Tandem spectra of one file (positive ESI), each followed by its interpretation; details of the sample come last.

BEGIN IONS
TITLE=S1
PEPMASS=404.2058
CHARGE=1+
69.0350 58
93.0705 67 C7H9+
105.0706 663 C8H9+
111.0445 35
119.0497 37
121.0652 523 C8H9O+
129.0549 86 C6H9O3+
147.0652 121 C6H11O4+
263.0912 23
267.1234 331 C14H19O5+
281.1030 73 C14H17O6+
369.1686 87 C22H25O5+
387.1808 999 C22H27O6+
404.2077 393 C22H30NO6+ (precursor)
END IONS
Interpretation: Ion C22H30NO6+, likely [M+NH4]+ of C22H26O6; structure open. It comes off at 0.5 min.
Structure candidates for C22H26O6 [M+NH4]+, most likely first: Cc1ccc(C2OC3COC(c4ccc(C)cc4)OC3C(C(O)CO)O2)cc1: 0.47; Cc1cccc(C2OC3COC(c4cccc(C)c4)OC3C(C(O)CO)O2)c1: 0.06; Cc1ccccc1C1OC2COC(c3ccccc3C)OC2C(C(O)CO)O1: 0.05; Cc1ccc(C2OCC(C3OC(c4ccc(C)cc4)OC3C(O)CO)O2)cc1: 0.04; something else: 0.38

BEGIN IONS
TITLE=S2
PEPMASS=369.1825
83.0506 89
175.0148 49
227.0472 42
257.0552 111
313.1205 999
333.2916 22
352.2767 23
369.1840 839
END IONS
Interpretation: Unassigned. It comes off at 0.8 min.

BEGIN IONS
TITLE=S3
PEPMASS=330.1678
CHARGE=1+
91.0551 608 C7H7+
149.0231 999 C8H5O3+
205.0859 408 C12H13O3+
239.0699 77
313.1437 755 C19H21O4+
313.2229 23
330.1697 44 C19H24NO4+ (precursor)
END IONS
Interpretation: [M+NH4]+ of C19H20O4: Benzyl butyl phthalate, CCCCOC(=O)c1ccccc1C(=O)OCc1ccccc1, or an isomer much like it. Class: Benzene and substituted derivatives. It comes off at 1.0 min.
Structure candidates for C19H20O4 [M+NH4]+, most likely first: Benzyl butyl phthalate, CCCCOC(=O)c1ccccc1C(=O)OCc1ccccc1: 0.99; something else: 0.01

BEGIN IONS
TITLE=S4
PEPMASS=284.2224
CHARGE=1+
57.0719 51
85.0657 85 C5H9O+
98.9842 117
105.0711 93
107.0854 239 C8H11+
133.1001 50 C10H13+
155.0443 59
189.1633 83 C14H21+
207.1739 999 C14H23O+
211.1065 48
235.1698 627 C15H23O2+
249.1861 55 C16H25O2+
267.1961 442 C16H27O3+
284.2221 360 C16H30NO3+ (precursor)
END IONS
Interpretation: The ion is C16H30NO3+. Class: Prenol lipids. It comes off at 1.1 min.

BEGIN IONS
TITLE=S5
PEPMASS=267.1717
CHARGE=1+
80.9742 65 H2O3P+
98.9833 999 H4O4P+
155.0467 247 C4H12O4P+
164.9531 33
211.1097 277 C8H20O4P+
249.1867 21
267.1725 670 C12H28O4P+ (precursor)
END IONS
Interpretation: C12H27O4P, seen as [M+H]+; assigned to Tributyl phosphate, CCCCOP(=O)(OCCCC)OCCCC. Class: Organic phosphoric acids and derivatives. It comes off at 1.1 min.
Structure candidates for C12H27O4P [M+H]+, most likely first: Tributyl phosphate, CCCCOP(=O)(OCCCC)OCCCC: 0.92; something else: 0.08

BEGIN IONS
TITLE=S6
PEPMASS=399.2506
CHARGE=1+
57.0714 18
83.0855 10 C6H11+
101.0962 28 C6H13O+
119.0854 23
135.0800 10
136.0827 10
143.0113 17 C2H8O5P+
199.0717 225 C6H16O5P+
208.1025 10
264.1316 11
299.1619 375 C12H28O6P+
317.1189 33
338.9691 13
399.2530 999 C18H40O7P+ (precursor)
END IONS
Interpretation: Neutral formula C18H39O7P ([M+H]+); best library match Tri(butoxyethyl)phosphate, SMILES CCCCOCCOP(=O)(OCCOCCCC)OCCOCCCC. The spectrum does not separate it from CCCCOC(C)OP(=O)(OC(C)OCCCC)OC(C)OCCCC. Compound class: Organic acids and derivatives > Organic phosphoric acids and derivatives. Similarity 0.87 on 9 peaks. It comes off at 1.1 min.

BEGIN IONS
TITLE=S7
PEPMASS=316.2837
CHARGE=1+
81.0708 49 C6H9+
95.0858 50 C7H11+
109.1011 36
123.1143 39
155.1440 48 C10H19O+
179.1768 33
235.2390 87
245.2260 154 C18H29+
253.2496 52
256.9612 59
263.2364 276 C18H31O+
281.2466 999 C18H33O2+
299.2579 620 C18H35O3+
316.2839 174 C18H38NO3+ (precursor)
END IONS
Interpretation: Ion C18H38NO3+, likely [M+NH4]+ of C18H34O3; structure open. Class: Fatty Acyls. It comes off at 1.1 min.
Structure candidates for C18H34O3 [M+NH4]+, most likely first: 10-Oxooctadecanoic acid, CCCCCCCCC(=O)CCCCCCCCC(=O)O: 0.19; FA 18:1+1O, CCCCCCCCC1OC1CCCCCCCC(=O)O: 0.13; 9-Oxooctadecanoic acid, CCCCCCCCCC(=O)CCCCCCCC(=O)O: 0.10; 8-oxo-octadecanoic acid, CCCCCCCCCCC(=O)CCCCCCC(=O)O: 0.03; 12-Oxooctadecanoic acid, CCCCCCC(=O)CCCCCCCCCCC(=O)O: 0.03; something else: 0.52

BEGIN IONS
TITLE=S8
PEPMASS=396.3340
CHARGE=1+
71.0857 22
88.1128 27
89.0586 87 C4H9O2+
133.0832 119
177.1129 47 C8H17O4+
221.1288 38
229.2227 39
239.1466 235
333.2853 21
338.3022 42
343.2715 32
361.2761 51
379.3055 999 C20H43O6+
396.3313 855 C20H46NO6+ (precursor)
END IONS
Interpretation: Ion C20H46NO6+, likely [M+NH4]+ of C20H42O6; structure open. Class: Organooxygen compounds. It comes off at 1.2 min.
Structure candidates for C20H42O6 [M+NH4]+, most likely first: 2-[2-[2-[2-(2-decoxyethoxy)ethoxy]ethoxy]ethoxy]ethanol, CCCCCCCCCCOCCOCCOCCOCCOCCO: 0.35; CC(C)CCCCCCCOCCOCCOCCOCCOCCO: 0.11; CCCCCCC(C)CCOCCOCCOCCOCCOCCO: 0.05; CCCCC(C)CCCCOCCOCCOCCOCCOCCO: 0.05; CCCCCCCC(C)COCCOCCOCCOCCOCCO: 0.05; something else: 0.39

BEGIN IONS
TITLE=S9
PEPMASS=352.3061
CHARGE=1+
74.0969 111
89.0605 58
133.0862 43
177.1123 31
195.1226 138 C8H19O5+
229.2157 31
335.2802 999 C18H39O5+
352.3061 249 C18H42NO5+ (precursor)
END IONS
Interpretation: Ion C18H42NO5+, likely [M+NH4]+ of C18H38O5; structure open. It comes off at 1.2 min.
Structure candidates for C18H38O5 [M+NH4]+, most likely first: 2-[2-[2-(2-decoxyethoxy)ethoxy]ethoxy]ethanol, CCCCCCCCCCOCCOCCOCCOCCO: 0.49; 2-[2-[2-[2-(8-methylnonoxy)ethoxy]ethoxy]ethoxy]ethanol, CC(C)CCCCCCCOCCOCCOCCOCCO: 0.04; something else: 0.47

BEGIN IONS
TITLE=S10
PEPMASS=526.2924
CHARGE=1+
62.0614 5
185.1372 5
216.0645 6
293.2239 6
311.2433 10
354.2828 21
385.2754 229 C25H37O3+
465.2495 6
467.2781 61 C25H42NO5P+•
491.3690 6
508.2885 132
509.3795 7
524.5984 6
526.2953 999 C27H45NO7P+ (precursor)
END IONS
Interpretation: [M+H]+ of LPE 22:6, C27H44NO7P (rule-based lipid annotation). Double-bond position and branching are not determined. It comes off at 1.4 min.

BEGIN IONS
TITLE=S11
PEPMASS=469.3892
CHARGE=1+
245.2254 15
263.2361 23
291.2323 100
309.2420 27 C19H33O3+
331.3344 15
349.1659 53
349.3453 56 C24H45O+
367.3575 102 C24H47O2+
397.3474 80 C28H45O+
405.3726 41 C27H49O2+
415.3572 541 C28H47O2+
433.3659 646 C28H49O3+
451.3788 101 C28H51O4+
469.3885 999 C28H53O5+ (precursor)
END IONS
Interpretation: Ion C28H53O5+, likely [M+H]+ of C28H52O5; structure open. It comes off at 1.5 min.

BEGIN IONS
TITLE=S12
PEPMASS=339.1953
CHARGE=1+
59.0628 24
105.0686 30
133.0647 404 C9H9O+
189.1276 999 C13H17O+
256.9636 25
END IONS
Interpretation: The ion is C22H27O3+. It comes off at 1.5 min.

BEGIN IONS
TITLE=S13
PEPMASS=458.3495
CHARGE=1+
121.0672 60
133.0860 52
165.0921 65
209.1208 47
247.2007 40
263.2399 39
281.2416 31
291.2332 42
315.1815 368 C16H27O6+
400.3538 67
423.3496 31
441.2597 22
441.3214 795 C25H45O6+
458.3484 999 C25H48NO6+ (precursor)
END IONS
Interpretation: Ion C25H48NO6+, likely [M+NH4]+ of C25H44O6; structure open. Class: Benzene and substituted derivatives. It comes off at 1.6 min.
Structure candidates for C25H44O6 [M+NH4]+, most likely first: CCCCCCC(C)(C)c1ccc(OCCOCCOCCOCCOCCO)cc1: 0.50; CCCCCCCCCc1ccc(OCCOCCOCCOCCOCCO)cc1: 0.06; CCC(C)CCC(CC)c1ccc(OCCOCCOCCOCCOCCO)cc1: 0.04; CCCCCC(C)(CC)c1ccc(OCCOCCOCCOCCOCCO)cc1: 0.04; something else: 0.36

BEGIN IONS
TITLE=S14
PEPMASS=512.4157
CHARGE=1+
89.0602 60 C4H9O2+
133.0859 127 C6H13O3+
177.1118 65 C8H17O4+
221.1388 20
239.1486 17
283.1746 18
327.2022 525 C14H31O8+
477.3960 15
495.3878 152 C26H55O8+
512.4170 999 C26H58NO8+ (precursor)
END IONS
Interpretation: Ion C26H58NO8+, likely [M+NH4]+ of C26H54O8; structure open. Class: Organooxygen compounds. It comes off at 1.6 min.
Structure candidates for C26H54O8 [M+NH4]+, most likely first: Dodecylheptaglycol, CCCCCCCCCCCCOCCOCCOCCOCCOCCOCCOCCO: 0.18; CCCCCCCCCCC(C)OCCOCCOCCOCCOCCOCCOCCO (in silico): 0.07; CCCCCCCC(CCCC)OCCOCCOCCOCCOCCOCCOCCO: 0.06; something else: 0.69

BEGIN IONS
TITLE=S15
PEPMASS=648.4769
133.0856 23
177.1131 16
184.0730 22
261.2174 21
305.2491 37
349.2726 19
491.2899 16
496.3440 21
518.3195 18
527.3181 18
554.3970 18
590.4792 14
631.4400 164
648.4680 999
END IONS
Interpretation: No confident match or formula. It comes off at 1.6 min.

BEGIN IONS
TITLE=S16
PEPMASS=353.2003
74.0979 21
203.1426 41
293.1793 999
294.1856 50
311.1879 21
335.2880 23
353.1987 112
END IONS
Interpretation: No annotation. It comes off at 1.7 min.

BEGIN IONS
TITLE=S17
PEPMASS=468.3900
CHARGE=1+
89.0602 98
133.0857 159
177.1119 95
195.1218 24
239.1494 27
283.1755 753 C12H27O7+
451.3643 302 C24H51O7+
468.3904 999 C24H54NO7+ (precursor)
END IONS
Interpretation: Ion C24H54NO7+, likely [M+NH4]+ of C24H50O7; structure open. Class: Organooxygen compounds. It comes off at 1.7 min.
Structure candidates for C24H50O7 [M+NH4]+, most likely first: Hexaethylene glycol monododecyl ether, CCCCCCCCCCCCOCCOCCOCCOCCOCCOCCO: 0.45; CCCCCCCCCCC(C)OCCOCCOCCOCCOCCOCCO (in silico): 0.04; CCCCCCCC(CCCC)OCCOCCOCCOCCOCCOCCO: 0.03; something else: 0.48

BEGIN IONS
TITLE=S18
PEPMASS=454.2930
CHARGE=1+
155.0098 14
282.2817 27
293.1754 19
313.2721 660 C19H37O3+
391.3473 14
393.2388 38 C19H38O6P+
413.2762 30
436.2820 220 C21H43NO6P+
454.2910 999 C21H45NO7P+ (precursor)
END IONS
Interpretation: Lipid: LPE 16:0 (C21H44NO7P, [M+H]+). It comes off at 1.7 min.

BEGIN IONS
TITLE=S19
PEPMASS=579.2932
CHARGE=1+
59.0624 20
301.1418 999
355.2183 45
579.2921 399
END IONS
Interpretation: The ion is C32H44NaO8+. It comes off at 1.9 min.

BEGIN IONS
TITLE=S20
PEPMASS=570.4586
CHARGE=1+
89.0602 55 C4H9O2+
133.0851 119 C6H13O3+
177.1113 77 C8H17O4+
221.1387 20
265.1645 13
283.1743 20
327.2014 26 C14H31O8+
371.2279 513 C16H35O9+
511.2826 11
511.3603 12
512.3600 72
553.4294 100 C29H61O9+
568.6441 13
570.4576 999 C29H64NO9+ (precursor)
END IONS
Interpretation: Ion C29H64NO9+, likely [M+NH4]+ of C29H60O9; structure open. Class: Organooxygen compounds. It comes off at 1.9 min.
Structure candidates for C29H60O9 [M+NH4]+, most likely first: CCCCCCCCCCCC(C)OCCOCCOCCOCCOCCOCCOCCOCCO: 0.23; CCCCCCCCCCCCCOCCOCCOCCOCCOCCOCCOCCOCCO: 0.06; CCCCCCC(CCCCCC)OCCOCCOCCOCCOCCOCCOCCOCCO (in silico): 0.03; something else: 0.68

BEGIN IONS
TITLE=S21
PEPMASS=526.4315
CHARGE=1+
89.0606 75
133.0856 159
177.1118 81
221.1370 25
239.1495 22
283.1755 30 C12H27O7+
327.2017 632 C14H31O8+
453.1218 27
509.1834 63
509.4050 146 C27H57O8+
526.4313 999 C27H60NO8+ (precursor)
END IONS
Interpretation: Ion C27H60NO8+, likely [M+NH4]+ of C27H56O8; structure open. Class: Organooxygen compounds. It comes off at 2.0 min.

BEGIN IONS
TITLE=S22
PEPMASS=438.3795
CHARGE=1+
89.0602 143
133.0858 240
151.0962 27
177.1119 78
195.1225 32
239.1494 999 C10H23O6+
421.3539 509 C23H49O6+
438.3800 786 C23H52NO6+ (precursor)
END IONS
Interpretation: Ion C23H52NO6+, likely [M+NH4]+ of C23H48O6; structure open. It comes off at 2.1 min.
Structure candidates for C23H48O6 [M+NH4]+, most likely first: 2-[2-[2-[2-(2-tridecoxyethoxy)ethoxy]ethoxy]ethoxy]ethanol, CCCCCCCCCCCCCOCCOCCOCCOCCOCCO: 0.20; CCCCCCCCCCCC(C)OCCOCCOCCOCCOCCO (in silico): 0.08; CC(C)CC(C)CCCC(C)CCOCCOCCOCCOCCOCCO: 0.03; something else: 0.69

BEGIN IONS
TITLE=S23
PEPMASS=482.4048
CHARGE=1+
89.0607 80
133.0856 128
177.1117 70
195.1218 16
239.1483 19
283.1762 651 C12H27O7+
465.3795 288 C25H53O7+
482.4059 999 C25H56NO7+ (precursor)
END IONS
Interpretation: Ion C25H56NO7+, likely [M+NH4]+ of C25H52O7; structure open. Class: Organooxygen compounds. It comes off at 2.1 min.
Structure candidates for C25H52O7 [M+NH4]+, most likely first: CCCCCCCCCCCCCOCCOCCOCCOCCOCCOCCO: 0.22; CCCCCCCCCCCC(C)OCCOCCOCCOCCOCCOCCO (in silico): 0.10; something else: 0.68

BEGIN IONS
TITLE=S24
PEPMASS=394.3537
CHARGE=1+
89.0605 163
133.0854 179
151.0958 39
177.1114 60
195.1222 999 C8H19O5+
377.3260 710 C21H45O5+
394.3520 534 C21H48NO5+ (precursor)
END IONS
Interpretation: Ion C21H48NO5+, likely [M+NH4]+ of C21H44O5; structure open. Class: Organooxygen compounds. It comes off at 2.2 min.
Structure candidates for C21H44O5 [M+NH4]+, most likely first: 2-[2-[2-(2-tridecoxyethoxy)ethoxy]ethoxy]ethanol, CCCCCCCCCCCCCOCCOCCOCCOCCO: 0.26; 2-[2-[2-[2-(11-methyldodecoxy)ethoxy]ethoxy]ethoxy]ethanol, CC(C)CCCCCCCCCCOCCOCCOCCOCCO: 0.03; something else: 0.71

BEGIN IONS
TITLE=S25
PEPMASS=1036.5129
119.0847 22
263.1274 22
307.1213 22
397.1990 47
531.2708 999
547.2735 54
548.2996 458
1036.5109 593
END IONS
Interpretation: Unassigned. It comes off at 2.2 min.

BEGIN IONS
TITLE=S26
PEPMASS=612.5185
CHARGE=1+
185.1165 29
279.2320 90 C18H31O2+
297.2407 26
375.3659 35
391.3573 150 C26H47O2+
405.3741 113 C27H49O2+
435.3479 168
523.4521 28
525.3755 36
541.4640 48 C36H61O3+
559.4709 591 C36H63O4+
577.4853 999 C36H65O5+
595.4943 782 C36H67O6+
612.5179 340 C36H70NO6+ (precursor)
END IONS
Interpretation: Ion C36H70NO6+, likely [M+NH4]+ of C36H66O6; structure open. It comes off at 2.3 min.

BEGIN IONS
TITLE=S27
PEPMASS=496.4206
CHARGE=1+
89.0598 75
133.0853 124
177.1118 71
184.0729 24
195.1234 21
239.1499 19
283.1758 620 C12H27O7+
479.3938 223 C26H55O7+
496.4216 999 C26H58NO7+ (precursor)
END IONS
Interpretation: Ion C26H58NO7+, likely [M+NH4]+ of C26H54O7; structure open. Class: Organooxygen compounds. It comes off at 2.4 min.
Structure candidates for C26H54O7 [M+NH4]+, most likely first: 3,6,9,12,15,18-Hexaoxadotriacontan-1-ol, CCCCCCCCCCCCCCOCCOCCOCCOCCOCCOCCO: 0.30; CCCCCCCCCCCCC(C)OCCOCCOCCOCCOCCOCCO (in silico): 0.07; something else: 0.63

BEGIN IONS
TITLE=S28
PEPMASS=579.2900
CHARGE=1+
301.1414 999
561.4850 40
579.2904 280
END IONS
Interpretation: The ion is C32H44NaO8+. It comes off at 2.4 min.

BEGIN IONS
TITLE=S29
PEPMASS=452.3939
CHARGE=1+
89.0601 124
133.0853 211
151.0959 22
177.1121 61
195.1227 40 C8H19O5+
239.1487 999 C10H23O6+
435.3687 462 C24H51O6+
452.3951 994 C24H54NO6+ (precursor)
END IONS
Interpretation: Ion C24H54NO6+, likely [M+NH4]+ of C24H50O6; structure open. Class: Organooxygen compounds. It comes off at 2.5 min.
Structure candidates for C24H50O6 [M+NH4]+, most likely first: CCCCCCCCCCCCCCOCCOCCOCCOCCOCCO: 0.43; CCCCCCCCCCCCC(C)OCCOCCOCCOCCOCCO (in silico): 0.05; something else: 0.52

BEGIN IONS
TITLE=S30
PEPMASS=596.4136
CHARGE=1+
137.0592 118 C8H9O2+
279.2372 21
403.3578 659 C27H47O2+
427.3540 29
468.3608 41
525.4639 29
538.3884 19
543.3684 145 C33H51O6+
543.4844 90
561.4905 345
578.4908 61
579.3793 19
579.4990 93
596.4174 999 C33H58NO8+ (precursor)
END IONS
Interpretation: Ion C33H58NO8+, likely [M+NH4]+ of C33H54O8; structure open. It comes off at 2.8 min.

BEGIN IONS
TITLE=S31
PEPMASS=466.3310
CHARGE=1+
198.0465 7
239.1490 23
294.3162 238 C20H40N+
312.3261 143 C20H42NO+
392.2931 35 C20H43NO4P+
395.3264 7
403.3604 17
413.3545 10
423.2839 10
431.3537 19
448.3191 100 C23H47NO5P+
449.1275 7
449.3726 13
466.3270 999 C23H49NO6P+ (precursor)
END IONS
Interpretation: Ion C23H49NO6P+, likely [M+H]+ of C23H48NO6P; structure open. Class: Glycerophospholipids. It comes off at 2.9 min.

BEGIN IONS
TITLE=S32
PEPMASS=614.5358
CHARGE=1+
175.1469 23
179.1406 27
193.1581 21
207.1766 20
245.2258 143 C18H29+
263.2354 308 C18H31O+
281.2469 999 C18H33O2+
299.2579 303 C18H35O3+
317.2692 807 C18H37O4+
561.4868 138 C36H65O4+
579.4985 388 C36H67O5+
597.5086 373 C36H69O6+
614.5351 426 C36H72NO6+ (precursor)
END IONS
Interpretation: Ion C36H72NO6+, likely [M+NH4]+ of C36H68O6; structure open. It comes off at 3.0 min.

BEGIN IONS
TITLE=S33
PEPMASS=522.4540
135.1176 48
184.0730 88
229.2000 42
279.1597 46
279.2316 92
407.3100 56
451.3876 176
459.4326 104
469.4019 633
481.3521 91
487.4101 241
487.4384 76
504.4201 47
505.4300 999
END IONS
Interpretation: No annotation. It comes off at 3.0 min.

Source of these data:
Species: Homo sapiens
Study design: Plasma from bariatric weight loss clinic patients with different glycemic status (normoglycemic, pre-diabetic, diabetic) and with or without neuropathy was profiled by untargeted metabolomics. The design allows comparing glycemic groups and neuropathy status.
Run details: clinical group: diabetic; method: reversed-phase LC-MS positive mode QTOF; material: plasma; neuropathy: present
Dataset: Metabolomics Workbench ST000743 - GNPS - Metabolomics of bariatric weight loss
